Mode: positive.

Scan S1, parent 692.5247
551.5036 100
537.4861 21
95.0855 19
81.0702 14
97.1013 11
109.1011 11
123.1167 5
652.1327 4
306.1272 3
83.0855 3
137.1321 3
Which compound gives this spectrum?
phosphatidylethanolamine; PE 32:0; C37H74NO8P; [M+H]+. tR 5.8 min.
Assigned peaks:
m/z 551.5036 C35H67O4+
m/z 537.4861 C34H65O4+
m/z 123.1167 C9H15+
m/z 109.1011 C8H13+
m/z 97.1013 C7H13+
m/z 95.0855 C7H11+
m/z 81.0702 C6H9+

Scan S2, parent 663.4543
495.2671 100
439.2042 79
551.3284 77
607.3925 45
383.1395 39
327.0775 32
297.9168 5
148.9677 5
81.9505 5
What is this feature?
[M+H]+ of Tris(2,4-di-tert-butylphenyl)phosphate (C42H63O4P); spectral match. CC(C)(C)c1ccc(OP(=O)(Oc2ccc(C(C)(C)C)cc2C(C)(C)C)Oc2ccc(C(C)(C)C)cc2C(C)(C)C)c(C(C)(C)C)c1. (Organic acids and derivatives / Organic phosphoric acids and derivatives). tR 7.7 min.
Assigned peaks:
m/z 607.3925 C38H56O4P+ (C4H8 lost)
m/z 551.3284 C34H48O4P+
m/z 495.2671 C30H40O4P+
m/z 439.2042 C26H32O4P+
m/z 383.1395 C22H24O4P+

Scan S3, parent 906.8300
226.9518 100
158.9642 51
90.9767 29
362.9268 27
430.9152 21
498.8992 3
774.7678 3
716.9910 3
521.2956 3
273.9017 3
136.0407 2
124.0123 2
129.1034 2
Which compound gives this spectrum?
Unassigned. tR 7.0 min.

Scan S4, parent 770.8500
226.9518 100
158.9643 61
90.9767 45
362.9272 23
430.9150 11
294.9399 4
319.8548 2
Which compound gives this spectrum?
Unknown. tR 7.6 min.

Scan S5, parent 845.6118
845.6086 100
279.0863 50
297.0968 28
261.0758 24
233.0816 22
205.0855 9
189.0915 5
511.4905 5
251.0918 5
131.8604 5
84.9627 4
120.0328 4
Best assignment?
Not annotated. tR 7.4 min.

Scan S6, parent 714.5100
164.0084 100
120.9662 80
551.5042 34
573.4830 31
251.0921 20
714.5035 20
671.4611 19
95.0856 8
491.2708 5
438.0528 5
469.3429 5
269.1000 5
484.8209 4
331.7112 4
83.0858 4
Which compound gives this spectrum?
Ion C37H74NNaO8P+, likely [M+Na]+ of C37H74NO8P; structure open. Class: Glycerophospholipids. tR 6.1 min.
Assigned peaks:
m/z 714.5035 precursor
m/z 671.4611 C35H69NaO8P+ (C2H5N lost)
m/z 573.4830 C35H66NaO4+
m/z 251.0921 C13H15O5+
m/z 164.0084 C2H8NNaO4P+
m/z 95.0856 C7H11+
m/z 83.0858 C6H11+

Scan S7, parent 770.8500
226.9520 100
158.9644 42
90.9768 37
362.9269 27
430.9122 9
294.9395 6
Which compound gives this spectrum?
No confident match or formula. tR 7.4 min.

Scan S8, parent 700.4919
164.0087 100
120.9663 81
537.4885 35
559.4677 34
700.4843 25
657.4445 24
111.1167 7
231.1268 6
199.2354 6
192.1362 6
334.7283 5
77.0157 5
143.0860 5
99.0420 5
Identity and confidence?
Ion C36H72NNaO8P+, likely [M+Na]+ of C36H72NO8P; structure open. tR 7.7 min.
Assigned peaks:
m/z 700.4843 precursor
m/z 657.4445 C34H67NaO8P+ (C2H5N lost)
m/z 559.4677 C34H64NaO4+
m/z 192.1362 C10H19NNaO+
m/z 164.0087 C2H8NNaO4P+
m/z 143.0860 C11H11+
m/z 111.1167 C8H15+
m/z 99.0420 C3H8NaO2+

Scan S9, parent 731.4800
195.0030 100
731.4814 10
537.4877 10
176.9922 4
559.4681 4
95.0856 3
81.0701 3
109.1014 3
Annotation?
Ion C37H73NaO10P+, likely [M+Na]+ of C37H73O10P; structure open. tR 6.2 min.
Assigned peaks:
m/z 731.4814 precursor
m/z 195.0030 C3H9NaO6P+

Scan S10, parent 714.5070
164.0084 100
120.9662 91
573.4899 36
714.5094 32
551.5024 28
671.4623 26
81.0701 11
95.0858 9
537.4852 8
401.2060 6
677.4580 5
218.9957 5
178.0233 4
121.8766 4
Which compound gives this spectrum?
Ion C37H74NNaO8P+, likely [M+Na]+ of C37H74NO8P; structure open. Class: Glycerophospholipids. tR 6.2 min.
Assigned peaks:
m/z 714.5094 precursor
m/z 671.4623 C35H69NaO8P+ (C2H5N lost)
m/z 537.4852 C32H66NaO4+
m/z 401.2060 C18H35NaO6P+
m/z 178.0233 C3H10NNaO4P+
m/z 164.0084 C2H8NNaO4P+
m/z 95.0858 C7H11+
m/z 81.0701 C6H9+

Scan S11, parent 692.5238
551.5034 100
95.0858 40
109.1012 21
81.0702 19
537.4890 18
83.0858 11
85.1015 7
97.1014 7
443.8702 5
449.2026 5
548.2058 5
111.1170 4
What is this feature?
[M+H]+ of PE 32:0, C37H74NO8P (rule-based lipid annotation). tR 5.9 min.
Assigned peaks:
m/z 551.5034 C35H67O4+
m/z 537.4890 C34H65O4+
m/z 111.1170 C8H15+
m/z 109.1012 C8H13+
m/z 97.1014 C7H13+
m/z 95.0858 C7H11+
m/z 85.1015 C6H13+
m/z 83.0858 C6H11+
m/z 81.0702 C6H9+

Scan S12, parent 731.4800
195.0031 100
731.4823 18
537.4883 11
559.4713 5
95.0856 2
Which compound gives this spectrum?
Ion C37H73NaO10P+, likely [M+Na]+ of C37H73O10P; structure open. tR 5.9 min.
Assigned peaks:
m/z 731.4823 precursor
m/z 195.0031 C3H9NaO6P+

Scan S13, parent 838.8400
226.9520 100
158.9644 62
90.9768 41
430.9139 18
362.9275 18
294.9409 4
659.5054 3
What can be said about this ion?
Unassigned. tR 6.5 min.

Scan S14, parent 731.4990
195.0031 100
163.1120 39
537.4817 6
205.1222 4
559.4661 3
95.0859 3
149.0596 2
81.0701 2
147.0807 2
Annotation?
Not annotated. tR 6.0 min.

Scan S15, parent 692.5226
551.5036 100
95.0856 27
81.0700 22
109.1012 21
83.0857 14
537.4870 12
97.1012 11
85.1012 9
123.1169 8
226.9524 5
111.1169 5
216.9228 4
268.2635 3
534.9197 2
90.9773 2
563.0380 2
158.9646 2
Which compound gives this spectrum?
PE 32:0, C37H74NO8P, [M+H]+; phosphatidylethanolamine by its class-specific fragments. tR 7.6 min.
Assigned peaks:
m/z 551.5036 C35H67O4+
m/z 537.4870 C34H65O4+
m/z 123.1169 C9H15+
m/z 111.1169 C8H15+
m/z 109.1012 C8H13+
m/z 97.1012 C7H13+
m/z 95.0856 C7H11+
m/z 85.1012 C6H13+
m/z 83.0857 C6H11+
m/z 81.0700 C6H9+

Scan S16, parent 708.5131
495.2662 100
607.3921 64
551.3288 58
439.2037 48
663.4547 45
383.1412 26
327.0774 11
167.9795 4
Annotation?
No confident match or formula. tR 7.7 min.

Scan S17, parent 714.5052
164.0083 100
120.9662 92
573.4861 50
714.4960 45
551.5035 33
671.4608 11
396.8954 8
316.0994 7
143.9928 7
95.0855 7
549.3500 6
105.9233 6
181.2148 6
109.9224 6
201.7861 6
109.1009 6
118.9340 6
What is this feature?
Ion C37H74NNaO8P+, likely [M+Na]+ of C37H74NO8P; structure open. Class: Glycerophospholipids. tR 6.0 min.
Assigned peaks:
m/z 671.4608 C35H69NaO8P+ (C2H5N lost)
m/z 573.4861 C35H66NaO4+
m/z 164.0083 C2H8NNaO4P+
m/z 143.9928 C4H2NO5+
m/z 109.1009 C8H13+
m/z 95.0855 C7H11+

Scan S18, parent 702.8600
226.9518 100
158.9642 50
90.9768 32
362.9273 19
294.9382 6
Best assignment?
Not annotated. tR 7.0 min.

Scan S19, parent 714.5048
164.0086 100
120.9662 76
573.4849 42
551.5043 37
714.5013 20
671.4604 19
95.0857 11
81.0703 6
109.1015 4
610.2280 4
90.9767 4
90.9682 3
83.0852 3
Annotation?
Ion C37H74NNaO8P+, likely [M+Na]+ of C37H74NO8P; structure open. Class: Glycerophospholipids. tR 7.7 min.
Assigned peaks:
m/z 714.5013 precursor
m/z 671.4604 C35H69NaO8P+ (C2H5N lost)
m/z 573.4849 C35H66NaO4+
m/z 164.0086 C2H8NNaO4P+
m/z 109.1015 C8H13+
m/z 95.0857 C7H11+
m/z 81.0703 C6H9+

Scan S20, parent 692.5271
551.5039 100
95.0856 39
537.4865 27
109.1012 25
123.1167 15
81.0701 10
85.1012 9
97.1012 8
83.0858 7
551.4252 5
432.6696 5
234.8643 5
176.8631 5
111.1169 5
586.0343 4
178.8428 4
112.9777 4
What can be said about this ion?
[M+H]+ of PE 32:0, C37H74NO8P (rule-based lipid annotation). tR 5.9 min.
Assigned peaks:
m/z 551.5039 C35H67O4+
m/z 537.4865 C34H65O4+
m/z 123.1167 C9H15+
m/z 111.1169 C8H15+
m/z 109.1012 C8H13+
m/z 97.1012 C7H13+
m/z 95.0856 C7H11+
m/z 85.1012 C6H13+
m/z 83.0858 C6H11+
m/z 81.0701 C6H9+

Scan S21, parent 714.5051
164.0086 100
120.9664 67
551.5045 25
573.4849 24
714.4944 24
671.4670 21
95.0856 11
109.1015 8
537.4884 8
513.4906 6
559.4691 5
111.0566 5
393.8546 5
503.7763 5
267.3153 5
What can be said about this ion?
Ion C37H74NNaO8P+, likely [M+Na]+ of C37H74NO8P; structure open. Class: Glycerophospholipids. tR 5.9 min.
Assigned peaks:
m/z 573.4849 C35H66NaO4+
m/z 559.4691 C34H64NaO4+
m/z 164.0086 C2H8NNaO4P+
m/z 109.1015 C8H13+
m/z 95.0856 C7H11+

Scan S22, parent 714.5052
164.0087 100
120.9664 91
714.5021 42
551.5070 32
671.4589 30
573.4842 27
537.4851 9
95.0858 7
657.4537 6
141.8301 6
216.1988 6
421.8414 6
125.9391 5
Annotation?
Ion C37H74NNaO8P+, likely [M+Na]+ of C37H74NO8P; structure open. Class: Glycerophospholipids. tR 7.6 min.
Assigned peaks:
m/z 714.5021 precursor
m/z 573.4842 C35H66NaO4+
m/z 551.5070 C35H67O4+
m/z 537.4851 C32H66NaO4+
m/z 164.0087 C2H8NNaO4P+
m/z 95.0858 C7H11+

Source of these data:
Sample origin: Bacillus subtilis
MS platform: Q Exactive
Medium: LB
Data set: Bacilus subtilis fungus interaction II
